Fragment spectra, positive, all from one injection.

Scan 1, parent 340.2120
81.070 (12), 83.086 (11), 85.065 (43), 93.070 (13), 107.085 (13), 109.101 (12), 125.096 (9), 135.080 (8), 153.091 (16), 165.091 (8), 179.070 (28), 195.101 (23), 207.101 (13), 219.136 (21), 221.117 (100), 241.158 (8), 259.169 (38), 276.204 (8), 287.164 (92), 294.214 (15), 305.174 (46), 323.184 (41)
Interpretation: Best ion formula, uncertain: C18H30NO5+. Estimated probability 0.77. Elutes at 312 s.
Fragment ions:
  81.070 C6H9+
  83.086 C6H11+
  85.065 C5H9O+
  93.070 C7H9+
  107.085 C8H11+
  109.101 C8H13+
  153.091 C9H13O2+
  165.091 C10H13O2+
  179.070 C10H11O3+
  195.101 C11H15O3+
  207.101 C12H15O3+
  221.117 C13H17O3+
  241.158 C17H21O+ loss of CH9NO4
  259.169 C17H23O2+ loss of CH7NO3
  287.164 C18H23O3+ loss of 2 H2O + NH3
  305.174 C18H25O4+ loss of H2O + NH3
  323.184 C18H27O5+ loss of NH3

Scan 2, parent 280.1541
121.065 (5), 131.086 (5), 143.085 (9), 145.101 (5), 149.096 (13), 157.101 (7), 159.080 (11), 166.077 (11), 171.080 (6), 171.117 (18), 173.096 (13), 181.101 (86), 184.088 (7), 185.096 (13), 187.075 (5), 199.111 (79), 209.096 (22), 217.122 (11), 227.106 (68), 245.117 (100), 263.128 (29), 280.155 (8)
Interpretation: Ion C15H22NO4+, likely [M+NH4]+ of C15H18O4; structure open. Estimated probability 0.99. Elutes at 204 s.
Fragment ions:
  121.065 C8H9O+
  131.086 C10H11+
  143.085 C11H11+
  145.101 C11H13+
  149.096 C10H13O+
  157.101 C12H13+
  159.080 C11H11O+
  166.077 C13H10+•
  171.080 C12H11O+
  171.117 C13H15+
  173.096 C12H13O+
  181.101 C14H13+ loss of CH9NO4
  185.096 C13H13O+ loss of C2H9NO3
  187.075 C12H11O2+ loss of C3H11NO2
  199.111 C14H15O+ loss of CH7NO3
  209.096 C15H13O+ loss of H9NO3
  217.122 C14H17O2+ loss of CH5NO2
  227.106 C15H15O2+ loss of 2 H2O + NH3
  245.117 C15H17O3+ loss of H2O + NH3
  263.128 C15H19O4+ loss of NH3
  280.155 C15H22NO4+ precursor
Structure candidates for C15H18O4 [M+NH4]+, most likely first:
  0.24 Helenalin, C=C1C(=O)OC2CC(C)C3C=CC(=O)C3(C)C(O)C12
  0.05 Parthenin, C=C1C(=O)OC2C1CCC(C)C1(O)C=CC(=O)C21C
  0.71 none of these

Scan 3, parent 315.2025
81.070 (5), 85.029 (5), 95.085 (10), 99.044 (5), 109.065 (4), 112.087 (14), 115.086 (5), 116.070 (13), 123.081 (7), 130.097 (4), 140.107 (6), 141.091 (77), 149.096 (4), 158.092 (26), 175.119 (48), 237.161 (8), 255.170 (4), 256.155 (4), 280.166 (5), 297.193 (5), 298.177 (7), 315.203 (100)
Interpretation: Ion C14H27N4O4+, likely [M+H]+ of C14H26N4O4; structure open. Estimated probability 0.76. Elutes at 139 s.
Fragment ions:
  81.070 C6H9+
  85.029 C4H5O2+
  95.085 C7H11+
  99.044 C5H7O2+
  109.065 C7H9O+
  112.087 C5H10N3+
  115.086 C5H11N2O+
  116.070 C5H10NO2+
  123.081 C8H11O+
  130.097 C5H12N3O+
  140.107 C8H14NO+
  141.091 C8H13O2+
  149.096 C10H13O+
  158.092 C6H12N3O2+
  175.119 C6H15N4O2+
  255.170 C13H23N2O3+ loss of CH4N2O
  256.155 C13H22NO4+ loss of CH5N3
  280.166 C14H22N3O3+ loss of H2O + NH3
  297.193 C14H25N4O3+ loss of H2O
  315.203 C14H27N4O4+ precursor

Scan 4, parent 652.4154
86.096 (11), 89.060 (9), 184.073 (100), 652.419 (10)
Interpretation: The ion is C32H63NO10P+. Estimated probability 0.99. Elutes at 374 s.
Fragment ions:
  86.096 C5H12N+
  89.060 C4H9O2+
  184.073 C5H15NO4P+
  652.419 C32H63NO10P+ precursor

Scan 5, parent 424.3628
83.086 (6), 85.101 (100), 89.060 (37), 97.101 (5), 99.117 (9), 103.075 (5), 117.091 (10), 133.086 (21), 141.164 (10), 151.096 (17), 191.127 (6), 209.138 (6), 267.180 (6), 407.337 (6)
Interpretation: Ion C22H50NO6+, likely [M+NH4]+ of C22H46O6; structure open. Estimated probability 0.98. Elutes at 393 s.
Fragment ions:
  83.086 C6H11+
  85.101 C6H13+
  97.101 C7H13+
  99.117 C7H15+
  103.075 C5H11O2+
  117.091 C6H13O2+
  141.164 C10H21+
  151.096 C6H15O4+
  191.127 C9H19O4+
  209.138 C9H21O5+
  267.180 C12H27O6+
  407.337 C22H47O6+ loss of NH3
Structure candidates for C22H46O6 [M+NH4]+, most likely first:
  0.17 CCCCCCCCCCOCC(C)OCC(C)OCCOCCOCCO (in silico)
  0.83 none of these

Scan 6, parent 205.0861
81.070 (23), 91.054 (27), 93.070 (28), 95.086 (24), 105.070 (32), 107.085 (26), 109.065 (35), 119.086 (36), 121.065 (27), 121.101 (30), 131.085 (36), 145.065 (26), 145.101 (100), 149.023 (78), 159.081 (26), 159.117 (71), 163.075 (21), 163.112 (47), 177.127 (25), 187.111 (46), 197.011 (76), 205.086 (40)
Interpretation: The ion is C12H13O3+. Estimated probability 1.00. Elutes at 257 s.
Fragment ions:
  81.070 C6H9+
  91.054 C7H7+
  93.070 C7H9+
  105.070 C8H9+
  107.085 C8H11+ loss of C4H2O3
  109.065 C7H9O+ loss of C5H4O2
  119.086 C9H11+ loss of C3H2O3
  121.065 C8H9O+ loss of C4H4O2
  121.101 C9H13+ loss of C3O3
  131.085 C10H11+ loss of C2H2O3
  145.065 C10H9O+ loss of C2H4O2
  149.023 C8H5O3+ loss of C4H8
  159.081 C11H11O+ loss of CH2O2
  163.075 C10H11O2+ loss of C2H2O
  205.086 C12H13O3+ precursor
Structure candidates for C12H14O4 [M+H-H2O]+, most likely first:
  0.16 Monobutyl phthalate, CCCCOC(=O)c1ccccc1C(=O)O
  0.84 none of these

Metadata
Species named by the depositors: Homo sapiens
Instrument: Q Exactive
This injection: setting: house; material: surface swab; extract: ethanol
Title: Homechem LCMS data
